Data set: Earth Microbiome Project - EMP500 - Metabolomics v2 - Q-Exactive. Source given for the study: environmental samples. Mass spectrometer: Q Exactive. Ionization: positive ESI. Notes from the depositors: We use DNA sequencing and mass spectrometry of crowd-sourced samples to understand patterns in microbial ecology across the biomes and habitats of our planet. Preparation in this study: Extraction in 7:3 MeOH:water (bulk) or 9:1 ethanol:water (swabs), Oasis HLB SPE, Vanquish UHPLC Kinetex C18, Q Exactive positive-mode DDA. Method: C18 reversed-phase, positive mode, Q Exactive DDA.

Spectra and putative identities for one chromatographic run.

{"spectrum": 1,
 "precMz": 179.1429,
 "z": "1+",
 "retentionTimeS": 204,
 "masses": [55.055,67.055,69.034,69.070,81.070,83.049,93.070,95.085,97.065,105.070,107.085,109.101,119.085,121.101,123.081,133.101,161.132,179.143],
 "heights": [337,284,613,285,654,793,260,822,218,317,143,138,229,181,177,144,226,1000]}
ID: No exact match. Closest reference: 12-Hydroxy lauric acid, O=C(O)CCCCCCCCCCCO ([M+H-2H2O]+ 181.1587), shifted by -2.0157 (-H2). Ion formula C12H19O+. The link is tentative.
Assigned peaks: 55.055 = C4H7+; 67.055 = C5H7+; 69.034 = C4H5O+; 69.070 = C5H9+; 81.070 = C6H9+ (C6H10O lost); 83.049 = C5H7O+ (C7H12 lost); 93.070 = C7H9+ (C5H10O lost); 95.085 = C7H11+ (C5H8O lost); 97.065 = C6H9O+ (C6H10 lost); 105.070 = C8H9+ (C4H10O lost); 107.085 = C8H11+ (C4H8O lost); 109.101 = C8H13+ (C4H6O lost); 119.085 = C9H11+ (C3H8O lost); 121.101 = C9H13+ (C3H6O lost); 123.081 = C8H11O+ (C4H8 lost); 133.101 = C10H13+ (C2H6O lost); 161.132 = C12H17+ (H2O lost); 179.143 = C12H19O+ precursor

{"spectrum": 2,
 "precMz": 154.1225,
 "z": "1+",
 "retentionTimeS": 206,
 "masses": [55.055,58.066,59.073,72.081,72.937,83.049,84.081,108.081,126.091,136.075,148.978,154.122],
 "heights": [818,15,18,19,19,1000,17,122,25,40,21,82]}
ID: The ion is C9H16NO+. (p = 1.00).
Assigned peaks: 55.055 = C4H7+ (C5H9NO lost); 83.049 = C5H7O+ (C4H9N lost); 108.081 = C7H10N+ (C2H6O lost); 154.122 = C9H16NO+ precursor

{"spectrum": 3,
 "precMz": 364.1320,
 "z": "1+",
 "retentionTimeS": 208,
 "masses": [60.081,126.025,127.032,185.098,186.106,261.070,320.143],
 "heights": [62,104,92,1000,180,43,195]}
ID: Likely formula C17H21N3O4S ([M+H]+, ion C17H22N3O4S+). (p = 0.79).
Structure candidates for C17H21N3O4S [M+H]+, most likely first: C[N+](C)(C)C(Cc1cnc(SC(C(=O)O)c2ccccc2)[nH]1)C(=O)[O-] (in silico) 0.18; not listed 0.82
Assigned peaks: 60.081 = C3H10N+; 126.025 = C5H6N2S+•; 127.032 = C5H7N2S+; 186.106 = C8H16N3S+; 261.070 = C13H13N2O2S+; 320.143 = C16H22N3O2S+ (CO2 lost)

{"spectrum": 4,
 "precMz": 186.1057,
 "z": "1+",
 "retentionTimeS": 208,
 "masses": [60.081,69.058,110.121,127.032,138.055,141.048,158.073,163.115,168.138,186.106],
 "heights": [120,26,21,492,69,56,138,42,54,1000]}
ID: The ion is C8H16N3S+. Possibly formed in the source. (p = 1.00).
Assigned peaks: 60.081 = C3H10N+; 127.032 = C5H7N2S+ (C3H9N lost); 141.048 = C6H9N2S+ (C2H7N lost); 186.106 = C8H16N3S+ precursor

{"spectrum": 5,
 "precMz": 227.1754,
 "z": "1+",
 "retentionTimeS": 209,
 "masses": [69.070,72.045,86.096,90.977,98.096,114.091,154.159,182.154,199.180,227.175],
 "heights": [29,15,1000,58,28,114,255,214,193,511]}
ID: The ion is C12H23N2O2+. Class: Carboxylic acids and derivatives. (p = 1.00).
Assigned peaks: 86.096 = C5H12N+; 114.091 = C6H12NO+; 154.159 = C10H20N+ (C2H3NO2 lost); 182.154 = C11H20NO+ (CH3NO lost); 199.180 = C11H23N2O+ (CO lost); 227.175 = C12H23N2O2+ precursor

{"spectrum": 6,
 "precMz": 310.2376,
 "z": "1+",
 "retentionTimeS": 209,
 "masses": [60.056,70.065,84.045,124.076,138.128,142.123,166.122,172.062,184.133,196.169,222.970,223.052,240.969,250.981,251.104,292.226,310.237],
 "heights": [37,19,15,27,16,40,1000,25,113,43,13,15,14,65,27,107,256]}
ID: The ion is C18H32NO3+. (p = 1.00).
Assigned peaks: 142.123 = C8H16NO+; 166.122 = C10H16NO+; 184.133 = C10H18NO2+; 196.169 = C12H22NO+; 292.226 = C18H30NO2+ (H2O lost); 310.237 = C18H32NO3+ precursor

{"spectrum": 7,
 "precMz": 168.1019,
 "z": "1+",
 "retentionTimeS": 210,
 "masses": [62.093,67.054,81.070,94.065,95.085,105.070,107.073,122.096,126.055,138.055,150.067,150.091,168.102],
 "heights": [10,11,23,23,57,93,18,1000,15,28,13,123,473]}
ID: Likely formula C9H13NO2 ([M+H]+, ion C9H14NO2+). (p = 0.90).
Assigned peaks: 95.085 = C7H11+ (C2H3NO2 lost); 105.070 = C8H9+ (CH5NO2 lost); 122.096 = C8H12N+ (CH2O2 lost); 150.091 = C9H12NO+ (H2O lost); 168.102 = C9H14NO2+ precursor

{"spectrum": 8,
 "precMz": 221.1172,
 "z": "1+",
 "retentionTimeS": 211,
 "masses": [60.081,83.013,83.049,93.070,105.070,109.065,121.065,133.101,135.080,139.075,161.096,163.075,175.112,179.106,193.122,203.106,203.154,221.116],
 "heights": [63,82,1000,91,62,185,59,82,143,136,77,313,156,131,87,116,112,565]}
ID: The ion is C13H17O3+. (p = 1.00).
Assigned peaks: 83.013 = C4H3O2+; 83.049 = C5H7O+; 93.070 = C7H9+; 105.070 = C8H9+; 109.065 = C7H9O+; 121.065 = C8H9O+; 133.101 = C10H13+ (C3H4O3 lost); 135.080 = C9H11O+ (C4H6O2 lost); 139.075 = C8H11O2+ (C5H6O lost); 161.096 = C11H13O+ (C2H4O2 lost); 163.075 = C10H11O2+ (C3H6O lost); 175.112 = C12H15O+ (CH2O2 lost); 179.106 = C11H15O2+ (C2H2O lost); 193.122 = C12H17O2+ (CO lost); 203.106 = C13H15O2+ (H2O lost); 221.116 = C13H17O3+ precursor

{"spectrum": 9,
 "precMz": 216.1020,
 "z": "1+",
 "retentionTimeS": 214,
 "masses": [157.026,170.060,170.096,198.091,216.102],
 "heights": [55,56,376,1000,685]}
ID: Likely formula C13H13NO2 ([M+H]+, ion C13H14NO2+). (p = 0.99).
Assigned peaks: 170.060 = C11H8NO+ (C2H6O lost); 170.096 = C12H12N+ (CH2O2 lost); 198.091 = C13H12NO+ (H2O lost); 216.102 = C13H14NO2+ precursor

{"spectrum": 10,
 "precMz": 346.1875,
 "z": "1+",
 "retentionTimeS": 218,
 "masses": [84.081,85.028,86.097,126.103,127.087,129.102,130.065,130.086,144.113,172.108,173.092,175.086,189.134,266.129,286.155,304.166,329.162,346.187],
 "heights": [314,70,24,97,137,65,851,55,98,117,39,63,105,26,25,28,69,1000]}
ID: Best ion formula, uncertain: C17H24N5O3+. (p = 0.51).
Assigned peaks: 84.081 = C5H10N+; 85.028 = C4H5O2+; 126.103 = C6H12N3+; 127.087 = C6H11N2O+; 129.102 = C6H13N2O+; 130.065 = C9H8N+; 130.086 = C6H12NO2+; 144.113 = C6H14N3O+; 172.108 = C7H14N3O2+; 173.092 = C7H13N2O3+; 175.086 = C10H11N2O+; 189.134 = C7H17N4O2+; 329.162 = C17H21N4O3+ (NH3 lost); 346.187 = C17H24N5O3+ precursor

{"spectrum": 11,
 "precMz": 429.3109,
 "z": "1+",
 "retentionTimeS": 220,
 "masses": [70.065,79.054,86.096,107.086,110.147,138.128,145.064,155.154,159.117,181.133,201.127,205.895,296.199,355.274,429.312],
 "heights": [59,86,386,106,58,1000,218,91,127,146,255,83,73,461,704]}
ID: The ion is C26H41N2O3+. (p = 0.96).
Assigned peaks: 70.065 = C4H8N+; 79.054 = C6H7+; 86.096 = C5H12N+; 107.086 = C8H11+; 138.128 = C9H16N+; 145.064 = C10H9O+; 155.154 = C9H19N2+; 159.117 = C12H15+; 181.133 = C10H17N2O+; 201.127 = C14H17O+; 355.274 = C23H35N2O+ (C3H6O2 lost); 429.312 = C26H41N2O3+ precursor

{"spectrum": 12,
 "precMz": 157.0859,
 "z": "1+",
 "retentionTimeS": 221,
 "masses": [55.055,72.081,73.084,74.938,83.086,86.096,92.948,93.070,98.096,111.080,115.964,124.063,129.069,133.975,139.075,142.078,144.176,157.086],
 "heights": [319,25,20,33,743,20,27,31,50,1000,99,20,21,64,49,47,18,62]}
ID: The ion is C8H13O3+. (p = 1.00).
Assigned peaks: 55.055 = C4H7+; 83.086 = C6H11+ (C2H2O3 lost); 111.080 = C7H11O+ (CH2O2 lost); 139.075 = C8H11O2+ (H2O lost); 157.086 = C8H13O3+ precursor

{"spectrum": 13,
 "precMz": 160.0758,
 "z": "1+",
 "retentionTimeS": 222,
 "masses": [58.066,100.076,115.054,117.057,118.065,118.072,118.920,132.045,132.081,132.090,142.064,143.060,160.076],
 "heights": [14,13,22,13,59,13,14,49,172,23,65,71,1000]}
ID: The ion is C10H10NO+. (p = 1.00).
Assigned peaks: 115.054 = C9H7+ (CH3NO lost); 118.065 = C8H8N+ (C2H2O lost); 132.045 = C8H6NO+ (C2H4 lost); 132.081 = C9H10N+ (CO lost); 142.064 = C10H8N+ (H2O lost); 160.076 = C10H10NO+ precursor

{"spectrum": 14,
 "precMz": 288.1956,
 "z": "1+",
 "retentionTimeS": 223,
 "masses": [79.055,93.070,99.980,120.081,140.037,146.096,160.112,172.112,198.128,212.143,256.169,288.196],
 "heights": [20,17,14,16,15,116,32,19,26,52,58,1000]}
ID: The ion is C18H26NO2+. (p = 0.98).
Assigned peaks: 79.055 = C6H7+; 93.070 = C7H9+; 120.081 = C8H10N+; 146.096 = C10H12N+; 160.112 = C11H14N+; 172.112 = C12H14N+; 198.128 = C14H16N+ (C4H10O2 lost); 212.143 = C15H18N+ (C3H8O2 lost); 256.169 = C17H22NO+ (CH4O lost); 288.196 = C18H26NO2+ precursor

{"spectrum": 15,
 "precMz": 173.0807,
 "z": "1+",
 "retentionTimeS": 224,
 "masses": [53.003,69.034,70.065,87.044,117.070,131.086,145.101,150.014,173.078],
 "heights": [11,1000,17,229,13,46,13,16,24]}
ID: The ion is C8H13O4+. (p = 0.98).
Assigned peaks: 69.034 = C4H5O+; 87.044 = C4H7O2+ (C4H6O2 lost)

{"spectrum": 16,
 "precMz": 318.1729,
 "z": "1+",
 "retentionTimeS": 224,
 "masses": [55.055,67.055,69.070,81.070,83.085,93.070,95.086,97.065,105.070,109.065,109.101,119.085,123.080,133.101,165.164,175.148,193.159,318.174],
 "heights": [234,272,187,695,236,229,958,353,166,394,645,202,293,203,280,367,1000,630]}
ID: The ion is C15H28NO4S+. (p = 0.95).
Assigned peaks: 55.055 = C4H7+; 67.055 = C5H7+; 69.070 = C5H9+; 81.070 = C6H9+; 83.085 = C6H11+; 93.070 = C7H9+; 95.086 = C7H11+; 97.065 = C6H9O+; 105.070 = C8H9+; 109.065 = C7H9O+; 109.101 = C8H13+; 119.085 = C9H11+; 123.080 = C8H11O+; 133.101 = C10H13+; 165.164 = C12H21+; 175.148 = C13H19+; 193.159 = C13H21O+; 318.174 = C15H28NO4S+ precursor

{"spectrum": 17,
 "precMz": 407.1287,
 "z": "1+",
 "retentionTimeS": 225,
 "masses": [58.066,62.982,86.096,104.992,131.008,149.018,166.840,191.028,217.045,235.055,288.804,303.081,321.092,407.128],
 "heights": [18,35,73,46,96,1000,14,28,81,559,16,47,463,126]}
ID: No confident match or formula.

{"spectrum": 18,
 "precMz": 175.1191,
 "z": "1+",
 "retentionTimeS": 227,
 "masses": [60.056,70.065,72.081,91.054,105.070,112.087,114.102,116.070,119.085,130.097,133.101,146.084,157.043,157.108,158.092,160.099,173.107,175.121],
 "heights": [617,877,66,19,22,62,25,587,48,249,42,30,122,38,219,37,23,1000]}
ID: Neutral formula C6H14N4O2 ([M+H]+); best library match Arginine, SMILES NC(N)=NCCCC(N)C(=O)O.
Assigned peaks: 70.065 = C4H8N+; 72.081 = C4H10N+; 112.087 = C5H10N3+ (CH5NO2 lost); 114.102 = C5H12N3+ (CH3NO2 lost); 116.070 = C5H10NO2+ (piece *CCCC(N)C(=O)O); 130.097 = C5H12N3O+ (CH3NO lost); 157.108 = C6H13N4O+ (H2O lost); 158.092 = C6H12N3O2+ (NH3 lost); 175.121 = C6H15N4O2+ precursor

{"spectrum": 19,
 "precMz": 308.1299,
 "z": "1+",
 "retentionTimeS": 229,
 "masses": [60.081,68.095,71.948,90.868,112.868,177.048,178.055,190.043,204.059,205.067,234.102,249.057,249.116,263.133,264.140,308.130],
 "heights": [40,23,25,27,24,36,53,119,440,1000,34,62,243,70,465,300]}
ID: No annotation.

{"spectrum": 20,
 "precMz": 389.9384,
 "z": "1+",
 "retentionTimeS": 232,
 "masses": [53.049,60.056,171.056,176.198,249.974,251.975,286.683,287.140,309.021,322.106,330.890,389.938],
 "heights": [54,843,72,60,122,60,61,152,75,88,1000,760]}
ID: No annotation.

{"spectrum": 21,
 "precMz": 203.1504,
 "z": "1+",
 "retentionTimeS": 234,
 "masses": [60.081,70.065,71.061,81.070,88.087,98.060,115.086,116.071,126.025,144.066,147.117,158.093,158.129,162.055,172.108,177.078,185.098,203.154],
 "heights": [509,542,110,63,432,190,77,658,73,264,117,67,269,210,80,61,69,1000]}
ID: Level 3: C8H18N4O2 | [M+H]+ | N,N-dimethylarginine or isomer | CN(C)C(=N)NCCCC(N)C(=O)O Could also be Symmetric dimethylarginine (CN=C(NC)NCCCC(N)C(=O)O). Belongs to Organic acids and derivatives / Carboxylic acids and derivatives.
Assigned peaks: 70.065 = C4H8N+; 71.061 = C3H7N2+; 88.087 = C3H10N3+; 115.086 = C5H11N2O+ (C3H8N2O lost); 116.071 = C5H10NO2+ (C3H9N3 lost); 158.093 = C6H12N3O2+ (C2H7N lost); 158.129 = C7H16N3O+ (CH3NO lost)

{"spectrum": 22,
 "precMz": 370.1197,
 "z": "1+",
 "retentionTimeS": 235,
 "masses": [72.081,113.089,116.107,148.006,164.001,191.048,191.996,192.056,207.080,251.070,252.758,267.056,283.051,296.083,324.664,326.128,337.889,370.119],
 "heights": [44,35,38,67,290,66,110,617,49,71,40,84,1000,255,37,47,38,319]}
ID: Not annotated.

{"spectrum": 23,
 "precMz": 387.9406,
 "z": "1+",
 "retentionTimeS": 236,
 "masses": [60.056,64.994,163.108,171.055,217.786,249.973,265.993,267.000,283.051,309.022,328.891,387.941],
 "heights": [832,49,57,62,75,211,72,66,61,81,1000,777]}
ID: Likely formula C11H11Br2N5O ([M+H]+, ion C11H12Br2N5O+). Class: Carboxylic acids and derivatives. (p = 0.96).
Structure candidates for C11H11Br2N5O [M+H]+, most likely first: cylindradine A, NC1=NC2c3[nH]c(Br)c(Br)c3C(=O)N3CCCC23N1 0.17; Dibromoisophakellin, N=C1NC2c3c([nH]c(Br)c3Br)C(=O)N3CCCC23N1 0.13; Dibromophakellin - CASMI2016 Category 1 - Challenge 6, NC1=NC2n3c(cc(Br)c3Br)C(=O)N3CCCC23N1 0.06; not listed 0.64
Assigned peaks: 171.055 = C10H7N2O+; 249.973 = C8H5BrN5+; 328.891 = C10H7Br2N2O+ (CH5N3 lost); 387.941 = C11H12Br2N5O+ precursor

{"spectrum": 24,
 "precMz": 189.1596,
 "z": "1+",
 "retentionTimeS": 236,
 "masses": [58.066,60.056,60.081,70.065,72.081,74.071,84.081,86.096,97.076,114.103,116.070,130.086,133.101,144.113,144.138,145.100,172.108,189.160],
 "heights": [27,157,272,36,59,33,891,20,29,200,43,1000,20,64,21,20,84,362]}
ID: The ion is C9H21N2O2+. Class: Carboxylic acids and derivatives. (p = 1.00).
Assigned peaks: 60.081 = C3H10N+; 72.081 = C4H10N+; 84.081 = C5H10N+; 116.070 = C5H10NO2+ (C4H11N lost); 130.086 = C6H12NO2+ (C3H9N lost); 189.160 = C9H21N2O2+ precursor

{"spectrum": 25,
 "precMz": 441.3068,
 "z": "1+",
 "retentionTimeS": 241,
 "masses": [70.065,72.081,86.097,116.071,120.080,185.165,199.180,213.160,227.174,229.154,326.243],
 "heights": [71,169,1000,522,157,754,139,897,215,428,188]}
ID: Likely formula C22H40N4O5 ([M+H]+, ion C22H41N4O5+). (p = 0.99).
Assigned peaks: 70.065 = C4H8N+; 72.081 = C4H10N+; 86.097 = C5H12N+; 116.071 = C5H10NO2+; 120.080 = C8H10N+; 185.165 = C10H21N2O+; 199.180 = C11H23N2O+; 213.160 = C11H21N2O2+; 227.174 = C12H23N2O2+; 229.154 = C11H21N2O3+; 326.243 = C17H32N3O3+

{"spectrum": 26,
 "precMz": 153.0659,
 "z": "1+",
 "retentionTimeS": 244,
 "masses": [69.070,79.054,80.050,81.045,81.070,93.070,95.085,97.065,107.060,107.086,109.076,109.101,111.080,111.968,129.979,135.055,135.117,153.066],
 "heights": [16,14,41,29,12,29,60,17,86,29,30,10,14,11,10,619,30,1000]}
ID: The ion is C7H9N2O2+. Possibly formed in the source. (p = 1.00).
Assigned peaks: 80.050 = C5H6N+ (C2H3NO2 lost); 81.045 = C4H5N2+ (C3H4O2 lost); 107.060 = C6H7N2+ (CH2O2 lost); 109.076 = C6H9N2+ (CO2 lost); 135.055 = C7H7N2O+ (H2O lost); 153.066 = C7H9N2O2+ precursor

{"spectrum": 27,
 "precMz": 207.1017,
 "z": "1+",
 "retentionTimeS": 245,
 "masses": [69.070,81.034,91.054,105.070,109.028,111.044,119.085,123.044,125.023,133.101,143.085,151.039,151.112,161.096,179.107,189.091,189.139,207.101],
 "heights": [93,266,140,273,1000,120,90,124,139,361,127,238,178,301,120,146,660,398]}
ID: The ion is C12H15O3+. (p = 1.00).
Assigned peaks: 69.070 = C5H9+; 81.034 = C5H5O+; 91.054 = C7H7+; 105.070 = C8H9+; 109.028 = C6H5O2+ (C6H10O lost); 111.044 = C6H7O2+ (C6H8O lost); 119.085 = C9H11+ (C3H4O3 lost); 123.044 = C7H7O2+ (C5H8O lost); 125.023 = C6H5O3+ (C6H10 lost); 133.101 = C10H13+ (C2H2O3 lost); 143.085 = C11H11+ (CH2O2 + H2O lost); 151.039 = C8H7O3+ (C4H8 lost); 151.112 = C10H15O+ (C2O2 lost); 161.096 = C11H13O+ (CH2O2 lost); 179.107 = C11H15O2+ (CO lost); 189.091 = C12H13O2+ (H2O lost); 207.101 = C12H15O3+ precursor

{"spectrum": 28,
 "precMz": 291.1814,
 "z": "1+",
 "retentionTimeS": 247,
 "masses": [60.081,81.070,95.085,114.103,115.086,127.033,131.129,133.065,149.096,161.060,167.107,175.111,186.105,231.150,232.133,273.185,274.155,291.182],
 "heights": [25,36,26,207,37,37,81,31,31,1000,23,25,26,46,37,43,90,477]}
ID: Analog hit: Coumaroyl agmatine | NC(N)=NCCCCNC(=O)C=Cc1ccc(O)cc1 | [M+H]+ | delta +14.0157 | +CH2. So [M+H]+ of C15H22N4O2. The formula is firmer than the structure.
Assigned peaks: 114.103 = C5H12N3+; 115.086 = C5H11N2O+; 131.129 = C5H15N4+; 133.065 = C9H9O+; 161.060 = C10H9O2+; 231.150 = C14H19N2O+ (CH4N2O lost); 232.133 = C14H18NO2+ (CH5N3 lost); 274.155 = C15H20N3O2+ (NH3 lost); 291.182 = C15H23N4O2+ precursor

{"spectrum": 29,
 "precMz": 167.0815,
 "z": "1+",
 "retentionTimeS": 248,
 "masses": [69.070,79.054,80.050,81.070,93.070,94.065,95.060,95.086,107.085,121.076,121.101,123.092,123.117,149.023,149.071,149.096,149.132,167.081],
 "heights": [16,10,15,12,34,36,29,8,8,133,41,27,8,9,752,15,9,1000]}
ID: Likely formula C8H10N2O2 ([M+H]+, ion C8H11N2O2+). (p = 0.94).
Assigned peaks: 93.070 = C7H9+ (CH2N2O2 lost); 94.065 = C6H8N+ (C2H3NO2 lost); 121.076 = C7H9N2+ (CH2O2 lost); 149.071 = C8H9N2O+ (H2O lost); 167.081 = C8H11N2O2+ precursor
